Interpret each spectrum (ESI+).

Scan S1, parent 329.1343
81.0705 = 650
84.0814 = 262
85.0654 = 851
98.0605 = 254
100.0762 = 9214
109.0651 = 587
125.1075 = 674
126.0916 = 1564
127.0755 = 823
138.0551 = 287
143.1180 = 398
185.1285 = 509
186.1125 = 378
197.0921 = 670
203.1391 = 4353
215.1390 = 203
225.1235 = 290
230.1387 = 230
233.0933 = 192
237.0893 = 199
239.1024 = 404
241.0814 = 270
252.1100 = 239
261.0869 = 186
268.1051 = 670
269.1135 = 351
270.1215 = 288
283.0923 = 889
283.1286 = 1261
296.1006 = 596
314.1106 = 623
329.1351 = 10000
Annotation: Ion C14H21N2O7+, likely [M+H]+ of C14H20N2O7; structure open. (p = 0.78). Retention 0.6 min.
Candidates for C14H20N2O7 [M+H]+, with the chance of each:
- CC=C(NC1=C(OC)C(=NCC(=O)O)CC(O)(CO)C1)C(=O)O 0.10
- something else 0.90
Assigned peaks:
- 81.0705 C6H9+
- 85.0654 C5H9O+
- 100.0762 C5H10NO+
- 109.0651 C7H9O+
- 125.1075 C7H13N2+
- 126.0916 C7H12NO+
- 127.0755 C7H11O2+
- 143.1180 C7H15N2O+
- 185.1285 C9H17N2O2+
- 186.1125 C9H16NO3+
- 197.0921 C9H13N2O3+
- 239.1024 C11H15N2O4+
- 283.0923 C12H15N2O6+
- 283.1286 C13H19N2O5+
- 329.1351 precursor

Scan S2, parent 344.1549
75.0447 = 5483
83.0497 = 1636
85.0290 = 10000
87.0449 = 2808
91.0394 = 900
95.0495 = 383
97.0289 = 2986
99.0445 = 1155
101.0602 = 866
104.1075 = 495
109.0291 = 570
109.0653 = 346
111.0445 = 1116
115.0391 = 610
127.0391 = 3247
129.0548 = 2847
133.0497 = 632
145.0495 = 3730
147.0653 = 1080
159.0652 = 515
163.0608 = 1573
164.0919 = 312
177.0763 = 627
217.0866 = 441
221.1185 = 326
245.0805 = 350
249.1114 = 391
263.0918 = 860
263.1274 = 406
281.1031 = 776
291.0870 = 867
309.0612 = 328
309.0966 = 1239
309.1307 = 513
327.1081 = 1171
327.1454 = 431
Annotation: Ion C12H26NO10+, likely [M+NH4]+ of C12H22O10; structure open. (p = 0.93). Retention 0.8 min.
Assigned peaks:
- 75.0447 C3H7O2+
- 83.0497 C5H7O+
- 85.0290 C4H5O2+
- 87.0449 C4H7O2+
- 91.0394 C3H7O3+
- 97.0289 C5H5O2+
- 99.0445 C5H7O2+
- 101.0602 C5H9O2+
- 109.0291 C6H5O2+
- 111.0445 C6H7O2+
- 115.0391 C5H7O3+
- 127.0391 C6H7O3+
- 129.0548 C6H9O3+
- 133.0497 C5H9O4+
- 145.0495 C6H9O4+
- 147.0653 C6H11O4+
- 159.0652 C7H11O4+
- 163.0608 C6H11O5+
- 177.0763 C7H13O5+

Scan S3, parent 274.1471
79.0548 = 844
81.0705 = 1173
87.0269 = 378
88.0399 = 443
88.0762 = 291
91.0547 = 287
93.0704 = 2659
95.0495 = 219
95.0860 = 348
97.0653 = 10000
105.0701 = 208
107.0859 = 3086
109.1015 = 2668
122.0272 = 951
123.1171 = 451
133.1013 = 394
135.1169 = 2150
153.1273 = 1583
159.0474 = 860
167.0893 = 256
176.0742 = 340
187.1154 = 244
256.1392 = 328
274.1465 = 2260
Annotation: Ion formula C13H24NO3S+; adduct and structure open. (p = 0.94). Retention 0.9 min.
Assigned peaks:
- 79.0548 C6H7+
- 81.0705 C6H9+
- 88.0399 C3H6NO2+
- 93.0704 C7H9+
- 97.0653 C6H9O+
- 107.0859 C8H11+
- 109.1015 C8H13+
- 122.0272 C3H8NO2S+
- 123.1171 C9H15+
- 135.1169 C10H15+
- 153.1273 C10H17O+
- 159.0474 C7H11O2S+
- 274.1465 precursor

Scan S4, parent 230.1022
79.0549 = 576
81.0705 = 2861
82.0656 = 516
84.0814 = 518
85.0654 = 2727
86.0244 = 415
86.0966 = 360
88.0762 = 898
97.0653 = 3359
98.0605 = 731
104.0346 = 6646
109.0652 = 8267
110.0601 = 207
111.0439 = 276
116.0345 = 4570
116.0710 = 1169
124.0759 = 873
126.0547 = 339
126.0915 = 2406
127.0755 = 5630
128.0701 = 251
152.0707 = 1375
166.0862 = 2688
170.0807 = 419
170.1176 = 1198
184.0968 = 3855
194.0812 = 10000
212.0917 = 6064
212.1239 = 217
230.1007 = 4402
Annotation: Ion C10H16NO5+, likely [M+H]+ of C10H15NO5; structure open. (p = 0.86). Retention 0.9 min.
Assigned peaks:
- 79.0549 C6H7+
- 81.0705 C6H9+
- 82.0656 C5H8N+
- 84.0814 C5H10N+
- 85.0654 C5H9O+
- 86.0244 C3H4NO2+
- 88.0762 C4H10NO+
- 97.0653 C6H9O+
- 98.0605 C5H8NO+
- 104.0346 C3H6NO3+
- 109.0652 C7H9O+
- 116.0345 C4H6NO3+
- 116.0710 C5H10NO2+
- 124.0759 C7H10NO+
- 126.0915 C7H12NO+
- 127.0755 C7H11O2+
- 152.0707 C8H10NO2+
- 166.0862 C9H12NO2+
- 170.0807 C8H12NO3+
- 184.0968 C9H14NO3+
- 194.0812 C10H12NO3+
- 212.0917 C10H14NO4+
- 230.1007 precursor

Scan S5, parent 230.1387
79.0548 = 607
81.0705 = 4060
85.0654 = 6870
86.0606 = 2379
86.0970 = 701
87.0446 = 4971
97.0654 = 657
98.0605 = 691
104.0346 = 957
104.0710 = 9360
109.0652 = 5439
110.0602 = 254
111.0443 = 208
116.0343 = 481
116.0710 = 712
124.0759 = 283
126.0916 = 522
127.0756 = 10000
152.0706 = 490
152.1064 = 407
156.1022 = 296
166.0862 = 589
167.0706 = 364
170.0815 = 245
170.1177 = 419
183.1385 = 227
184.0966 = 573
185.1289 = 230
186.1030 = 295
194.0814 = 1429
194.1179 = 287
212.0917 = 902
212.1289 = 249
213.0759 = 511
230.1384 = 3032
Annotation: Ion C11H20NO4+, likely [M+H]+ of C11H19NO4; structure open. (p = 0.97). Retention 2.0 min.
Assigned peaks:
- 79.0548 C6H7+
- 81.0705 C6H9+
- 85.0654 C5H9O+
- 86.0606 C4H8NO+
- 86.0970 C5H12N+
- 87.0446 C4H7O2+
- 97.0654 C6H9O+
- 98.0605 C5H8NO+
- 104.0346 C3H6NO3+
- 104.0710 C4H10NO2+
- 109.0652 C7H9O+
- 116.0343 C4H6NO3+
- 116.0710 C5H10NO2+
- 126.0916 C7H12NO+
- 127.0756 C7H11O2+
- 152.0706 C8H10NO2+
- 166.0862 C9H12NO2+
- 170.1177 C9H16NO2+
- 184.0966 C9H14NO3+
- 230.1384 precursor

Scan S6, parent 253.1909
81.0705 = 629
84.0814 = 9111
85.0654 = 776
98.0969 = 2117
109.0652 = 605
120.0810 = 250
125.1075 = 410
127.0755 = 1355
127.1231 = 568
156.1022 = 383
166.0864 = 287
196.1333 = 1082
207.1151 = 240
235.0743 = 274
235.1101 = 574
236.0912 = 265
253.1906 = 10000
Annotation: Ion formula C14H25N2O2+; adduct and structure open. This ion alone may not settle the call. (p = 0.91). Retention 2.0 min.
Assigned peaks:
- 81.0705 C6H9+
- 84.0814 C5H10N+
- 85.0654 C5H9O+
- 98.0969 C6H12N+
- 109.0652 C7H9O+
- 125.1075 C7H13N2+
- 127.0755 C7H11O2+
- 127.1231 C7H15N2+
- 156.1022 C8H14NO2+
- 196.1333 C11H18NO2+
- 253.1906 precursor

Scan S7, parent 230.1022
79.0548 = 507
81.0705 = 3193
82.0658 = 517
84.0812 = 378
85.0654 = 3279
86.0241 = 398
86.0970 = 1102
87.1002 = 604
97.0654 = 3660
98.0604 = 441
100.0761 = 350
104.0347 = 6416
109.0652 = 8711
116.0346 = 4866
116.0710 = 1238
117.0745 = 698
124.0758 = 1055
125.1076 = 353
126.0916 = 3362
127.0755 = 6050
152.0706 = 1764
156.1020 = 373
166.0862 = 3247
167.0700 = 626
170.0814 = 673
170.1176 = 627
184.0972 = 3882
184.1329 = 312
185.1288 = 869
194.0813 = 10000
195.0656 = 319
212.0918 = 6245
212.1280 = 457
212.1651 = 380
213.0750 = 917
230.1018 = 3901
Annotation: Ion C10H16NO5+, likely [M+H]+ of C10H15NO5; structure open. (p = 0.86). Retention 2.1 min.
Assigned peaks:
- 79.0548 C6H7+
- 81.0705 C6H9+
- 82.0658 C5H8N+
- 85.0654 C5H9O+
- 86.0970 C5H12N+
- 97.0654 C6H9O+
- 98.0604 C5H8NO+
- 104.0347 C3H6NO3+
- 109.0652 C7H9O+
- 116.0346 C4H6NO3+
- 116.0710 C5H10NO2+
- 124.0758 C7H10NO+
- 126.0916 C7H12NO+
- 127.0755 C7H11O2+
- 152.0706 C8H10NO2+
- 166.0862 C9H12NO2+
- 167.0700 C9H11O3+
- 170.0814 C8H12NO3+
- 184.0972 C9H14NO3+
- 194.0813 C10H12NO3+
- 212.0918 C10H14NO4+
- 230.1018 precursor

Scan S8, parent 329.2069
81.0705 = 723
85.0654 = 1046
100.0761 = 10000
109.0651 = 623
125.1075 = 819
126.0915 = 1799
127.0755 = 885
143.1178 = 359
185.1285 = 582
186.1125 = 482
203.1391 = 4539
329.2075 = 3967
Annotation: Best ion formula, uncertain: C16H29N2O5+. (p = 0.79). Retention 2.4 min.
Assigned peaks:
- 81.0705 C6H9+
- 85.0654 C5H9O+
- 100.0761 C5H10NO+
- 109.0651 C7H9O+
- 125.1075 C7H13N2+
- 126.0915 C7H12NO+
- 127.0755 C7H11O2+
- 185.1285 C9H17N2O2+
- 186.1125 C9H16NO3+
- 203.1391 C9H19N2O3+
- 329.2075 precursor

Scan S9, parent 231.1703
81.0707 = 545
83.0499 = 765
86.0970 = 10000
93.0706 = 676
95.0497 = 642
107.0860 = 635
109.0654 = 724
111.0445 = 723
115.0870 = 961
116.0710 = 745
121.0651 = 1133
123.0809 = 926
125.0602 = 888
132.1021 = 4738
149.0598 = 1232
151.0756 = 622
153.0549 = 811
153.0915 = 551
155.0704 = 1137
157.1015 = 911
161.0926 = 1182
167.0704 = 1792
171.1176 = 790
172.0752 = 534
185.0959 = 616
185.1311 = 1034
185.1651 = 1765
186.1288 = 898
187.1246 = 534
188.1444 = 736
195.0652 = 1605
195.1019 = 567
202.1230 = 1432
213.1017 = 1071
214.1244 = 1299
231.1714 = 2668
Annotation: Ion C11H23N2O3+, likely [M+H]+ of C11H22N2O3; structure open. Likely class: Carboxylic acids and derivatives. (p = 0.90). Retention 2.5 min.
Assigned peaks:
- 81.0707 C6H9+
- 83.0499 C5H7O+
- 86.0970 C5H12N+
- 93.0706 C7H9+
- 95.0497 C6H7O+
- 107.0860 C8H11+
- 109.0654 C7H9O+
- 111.0445 C6H7O2+
- 115.0870 C5H11N2O+
- 116.0710 C5H10NO2+
- 121.0651 C8H9O+
- 123.0809 C8H11O+
- 125.0602 C7H9O2+
- 132.1021 C6H14NO2+
- 153.0915 C9H13O2+
- 161.0926 C6H13N2O3+
- 185.1651 C10H21N2O+
- 231.1714 precursor

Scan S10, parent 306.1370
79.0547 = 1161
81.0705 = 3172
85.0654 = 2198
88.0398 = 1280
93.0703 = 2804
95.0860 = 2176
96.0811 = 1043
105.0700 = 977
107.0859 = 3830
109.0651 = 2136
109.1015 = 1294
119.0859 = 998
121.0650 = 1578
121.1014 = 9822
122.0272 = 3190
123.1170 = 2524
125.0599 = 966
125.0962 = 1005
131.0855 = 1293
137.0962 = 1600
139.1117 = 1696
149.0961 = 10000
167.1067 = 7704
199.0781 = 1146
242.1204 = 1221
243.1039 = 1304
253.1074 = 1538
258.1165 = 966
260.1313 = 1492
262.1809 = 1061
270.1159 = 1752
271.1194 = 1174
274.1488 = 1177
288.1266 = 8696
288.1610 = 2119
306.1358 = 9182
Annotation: Best ion formula, uncertain: C13H24NO5S+. (p = 0.82). Retention 3.3 min.
Assigned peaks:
- 79.0547 C6H7+
- 81.0705 C6H9+
- 85.0654 C5H9O+
- 88.0398 C3H6NO2+
- 93.0703 C7H9+
- 95.0860 C7H11+
- 96.0811 C6H10N+
- 105.0700 C8H9+
- 107.0859 C8H11+
- 109.0651 C7H9O+
- 109.1015 C8H13+
- 119.0859 C9H11+
- 121.0650 C8H9O+
- 122.0272 C3H8NO2S+
- 123.1170 C9H15+
- 125.0599 C7H9O2+
- 125.0962 C8H13O+
- 131.0855 C10H11+
- 137.0962 C9H13O+
- 139.1117 C9H15O+
- 149.0961 C10H13O+
- 167.1067 C10H15O2+
- 258.1165 C12H20NO3S+
- 260.1313 C12H22NO3S+
- 270.1159 C13H20NO3S+
- 288.1266 C13H22NO4S+
- 306.1358 precursor

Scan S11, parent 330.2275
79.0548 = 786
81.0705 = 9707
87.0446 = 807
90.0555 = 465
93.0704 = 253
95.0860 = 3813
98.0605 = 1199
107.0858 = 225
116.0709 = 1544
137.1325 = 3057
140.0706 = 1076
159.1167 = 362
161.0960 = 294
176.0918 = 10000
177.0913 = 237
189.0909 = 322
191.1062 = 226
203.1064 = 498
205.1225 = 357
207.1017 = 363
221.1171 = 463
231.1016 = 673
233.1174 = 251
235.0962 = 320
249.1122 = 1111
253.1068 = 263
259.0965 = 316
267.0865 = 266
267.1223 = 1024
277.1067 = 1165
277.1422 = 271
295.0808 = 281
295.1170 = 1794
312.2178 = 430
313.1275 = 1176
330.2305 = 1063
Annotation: Ion C17H32NO5+, likely [M+H]+ of C17H31NO5; structure open. (p = 0.87). Retention 4.0 min.
Candidates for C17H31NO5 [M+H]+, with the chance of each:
- CC(C)=CCCC(C)=CCNC1CC(O)(CO)C(O)C(O)C1O 0.10
- something else 0.90
Assigned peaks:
- 79.0548 C6H7+
- 81.0705 C6H9+
- 87.0446 C4H7O2+
- 90.0555 C3H8NO2+
- 95.0860 C7H11+
- 98.0605 C5H8NO+
- 116.0709 C5H10NO2+
- 137.1325 C10H17+
- 140.0706 C7H10NO2+
- 176.0918 C7H14NO4+
- 312.2178 C17H30NO4+
- 330.2305 precursor

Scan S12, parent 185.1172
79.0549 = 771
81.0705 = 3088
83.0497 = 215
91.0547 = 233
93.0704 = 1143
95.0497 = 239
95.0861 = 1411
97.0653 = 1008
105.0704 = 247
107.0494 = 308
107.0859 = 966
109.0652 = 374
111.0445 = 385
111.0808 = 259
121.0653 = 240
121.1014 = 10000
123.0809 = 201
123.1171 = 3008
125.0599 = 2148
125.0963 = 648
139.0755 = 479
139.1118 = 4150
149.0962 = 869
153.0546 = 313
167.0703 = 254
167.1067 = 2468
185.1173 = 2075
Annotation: Ion formula C10H17O3+; adduct and structure open. (p = 1.00). Retention 4.1 min.
Assigned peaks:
- 79.0549 C6H7+
- 81.0705 C6H9+
- 93.0704 C7H9+
- 95.0861 C7H11+
- 97.0653 C6H9O+
- 107.0859 C8H11+
- 123.1171 C9H15+
- 125.0599 C7H9O2+
- 125.0963 C8H13O+
- 139.0755 C8H11O2+
- 139.1118 C9H15O+
- 149.0962 C10H13O+
- 167.1067 C10H15O2+
- 185.1173 precursor

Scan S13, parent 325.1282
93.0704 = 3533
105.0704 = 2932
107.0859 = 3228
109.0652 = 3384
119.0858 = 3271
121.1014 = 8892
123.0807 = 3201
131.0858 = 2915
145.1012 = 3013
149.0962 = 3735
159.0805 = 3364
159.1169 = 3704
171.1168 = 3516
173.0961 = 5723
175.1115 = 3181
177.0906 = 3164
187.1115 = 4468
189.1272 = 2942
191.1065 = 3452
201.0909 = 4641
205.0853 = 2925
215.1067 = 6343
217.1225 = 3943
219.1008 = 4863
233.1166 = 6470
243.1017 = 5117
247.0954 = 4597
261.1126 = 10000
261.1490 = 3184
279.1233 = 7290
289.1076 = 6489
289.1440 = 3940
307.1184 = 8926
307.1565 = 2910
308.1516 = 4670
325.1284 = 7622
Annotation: Ion formula C16H21O7+; adduct and structure open. (p = 1.00). Retention 4.6 min.
Assigned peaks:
- 93.0704 C7H9+
- 105.0704 C8H9+
- 107.0859 C8H11+
- 109.0652 C7H9O+
- 119.0858 C9H11+
- 123.0807 C8H11O+
- 131.0858 C10H11+
- 149.0962 C10H13O+
- 159.0805 C11H11O+
- 159.1169 C12H15+
- 171.1168 C13H15+
- 173.0961 C12H13O+
- 175.1115 C12H15O+
- 177.0906 C11H13O2+
- 187.1115 C13H15O+
- 189.1272 C13H17O+
- 191.1065 C12H15O2+
- 201.0909 C13H13O2+
- 215.1067 C14H15O2+
- 217.1225 C14H17O2+
- 243.1017 C15H15O3+
- 261.1126 C15H17O4+
- 279.1233 C15H19O5+
- 289.1076 C16H17O5+
- 307.1184 C16H19O6+
- 325.1284 precursor

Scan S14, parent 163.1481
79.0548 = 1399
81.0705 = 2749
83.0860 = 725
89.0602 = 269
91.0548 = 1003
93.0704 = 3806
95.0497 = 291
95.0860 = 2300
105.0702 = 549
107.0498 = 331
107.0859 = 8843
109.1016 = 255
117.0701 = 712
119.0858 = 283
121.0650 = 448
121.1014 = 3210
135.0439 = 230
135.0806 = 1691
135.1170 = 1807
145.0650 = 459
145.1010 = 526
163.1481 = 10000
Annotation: Ion formula C12H19+; adduct and structure open. (p = 1.00). Retention 4.8 min.
Assigned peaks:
- 79.0548 C6H7+
- 81.0705 C6H9+
- 83.0860 C6H11+
- 91.0548 C7H7+
- 93.0704 C7H9+
- 95.0860 C7H11+
- 105.0702 C8H9+
- 107.0859 C8H11+
- 135.1170 C10H15+
- 163.1481 precursor

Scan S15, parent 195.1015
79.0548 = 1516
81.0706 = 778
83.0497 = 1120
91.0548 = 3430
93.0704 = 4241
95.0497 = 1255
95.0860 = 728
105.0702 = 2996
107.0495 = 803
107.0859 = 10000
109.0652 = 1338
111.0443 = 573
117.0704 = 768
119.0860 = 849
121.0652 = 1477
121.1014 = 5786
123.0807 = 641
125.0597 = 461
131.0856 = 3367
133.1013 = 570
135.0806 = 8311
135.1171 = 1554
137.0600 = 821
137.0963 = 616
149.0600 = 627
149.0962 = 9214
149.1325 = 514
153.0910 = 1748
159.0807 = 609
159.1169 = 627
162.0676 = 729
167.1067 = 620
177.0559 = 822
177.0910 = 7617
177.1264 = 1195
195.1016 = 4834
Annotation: Level 3: related to the [M+H]+ ion of Terrecyclic Acid, C=C1C(=O)CC2C3CCC(C(=O)O)C12CC3(C)C, with -C4H6 (-54.0470 Da). Likely C11H14O3, observed as [M+H]+. The scaffold is a hypothesis. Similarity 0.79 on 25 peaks. Retention 5.5 min.
Assigned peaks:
- 79.0548 C6H7+
- 81.0706 C6H9+
- 91.0548 C7H7+
- 93.0704 C7H9+
- 95.0860 C7H11+
- 105.0702 C8H9+
- 107.0495 C7H7O+
- 107.0859 C8H11+
- 109.0652 C7H9O+
- 111.0443 C6H7O2+
- 117.0704 C9H9+
- 119.0860 C9H11+
- 121.0652 C8H9O+
- 123.0807 C8H11O+
- 131.0856 C10H11+
- 135.0806 C9H11O+
- 149.0962 C10H13O+
- 153.0910 C9H13O2+
- 159.0807 C11H11O+
- 167.1067 C10H15O2+
- 177.0910 C11H13O2+
- 195.1016 precursor

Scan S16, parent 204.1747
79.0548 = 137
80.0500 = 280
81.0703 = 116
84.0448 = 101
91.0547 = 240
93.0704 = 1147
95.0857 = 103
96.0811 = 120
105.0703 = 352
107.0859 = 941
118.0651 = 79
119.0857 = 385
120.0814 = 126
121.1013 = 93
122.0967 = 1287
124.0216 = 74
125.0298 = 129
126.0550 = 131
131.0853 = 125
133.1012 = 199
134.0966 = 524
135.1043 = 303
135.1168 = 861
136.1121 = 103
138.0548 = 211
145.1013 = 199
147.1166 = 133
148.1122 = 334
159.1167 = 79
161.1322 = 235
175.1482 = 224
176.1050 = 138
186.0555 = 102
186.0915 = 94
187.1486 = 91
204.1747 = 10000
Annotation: Ion formula C14H22N+; adduct and structure open. (p = 0.99). Retention 6.1 min.
Assigned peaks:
- 79.0548 C6H7+
- 80.0500 C5H6N+
- 81.0703 C6H9+
- 91.0547 C7H7+
- 93.0704 C7H9+
- 95.0857 C7H11+
- 96.0811 C6H10N+
- 105.0703 C8H9+
- 107.0859 C8H11+
- 118.0651 C8H8N+
- 119.0857 C9H11+
- 120.0814 C8H10N+
- 122.0967 C8H12N+
- 131.0853 C10H11+
- 134.0966 C9H12N+
- 135.1043 C9H13N+•
- 135.1168 C10H15+
- 136.1121 C9H14N+
- 147.1166 C11H15+
- 148.1122 C10H14N+
- 159.1167 C12H15+
- 161.1322 C12H17+
- 175.1482 C13H19+
- 187.1486 C14H19+
- 204.1747 precursor

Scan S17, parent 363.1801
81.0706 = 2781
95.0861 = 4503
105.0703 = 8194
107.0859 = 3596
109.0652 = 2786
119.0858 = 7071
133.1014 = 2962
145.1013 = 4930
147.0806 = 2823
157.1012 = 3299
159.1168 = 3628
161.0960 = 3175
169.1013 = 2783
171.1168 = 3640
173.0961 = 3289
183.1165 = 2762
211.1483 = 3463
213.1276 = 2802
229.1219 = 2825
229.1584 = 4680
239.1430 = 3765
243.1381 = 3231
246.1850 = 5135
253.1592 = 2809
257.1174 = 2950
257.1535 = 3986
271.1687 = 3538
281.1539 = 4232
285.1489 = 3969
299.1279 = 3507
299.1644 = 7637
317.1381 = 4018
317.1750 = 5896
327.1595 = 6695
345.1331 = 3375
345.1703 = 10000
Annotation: No annotation. Retention 6.3 min.

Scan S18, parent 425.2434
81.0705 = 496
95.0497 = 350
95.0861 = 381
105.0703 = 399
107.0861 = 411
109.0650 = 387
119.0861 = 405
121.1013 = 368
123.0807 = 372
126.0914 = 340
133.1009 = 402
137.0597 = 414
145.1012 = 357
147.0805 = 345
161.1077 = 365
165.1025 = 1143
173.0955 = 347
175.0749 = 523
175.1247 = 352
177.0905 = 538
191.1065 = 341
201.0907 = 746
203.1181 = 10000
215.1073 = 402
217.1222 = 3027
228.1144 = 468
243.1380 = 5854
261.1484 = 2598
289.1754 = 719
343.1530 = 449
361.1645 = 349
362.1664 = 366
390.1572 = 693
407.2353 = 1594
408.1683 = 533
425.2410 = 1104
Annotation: Ion formula C25H33N2O4+; adduct and structure open. (p = 0.99). Retention 6.5 min.
Assigned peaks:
- 81.0705 C6H9+
- 107.0861 C8H11+
- 119.0861 C9H11+
- 137.0597 C8H9O2+
- 165.1025 C9H13N2O+
- 175.0749 C11H11O2+
- 177.0905 C11H13O2+
- 201.0907 C13H13O2+
- 203.1181 C12H15N2O+
- 215.1073 C14H15O2+
- 217.1222 C14H17O2+
- 243.1380 C16H19O2+
- 261.1484 C16H21O3+
- 425.2410 precursor

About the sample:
Source given for the study: environmental samples
MS platform: Q Exactive
Study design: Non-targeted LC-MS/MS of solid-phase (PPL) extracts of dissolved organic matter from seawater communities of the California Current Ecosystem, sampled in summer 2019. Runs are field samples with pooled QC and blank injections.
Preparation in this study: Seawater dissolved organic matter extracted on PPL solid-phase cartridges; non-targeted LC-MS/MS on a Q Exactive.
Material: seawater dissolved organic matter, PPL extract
Extract: PPL solid-phase extraction
Setting: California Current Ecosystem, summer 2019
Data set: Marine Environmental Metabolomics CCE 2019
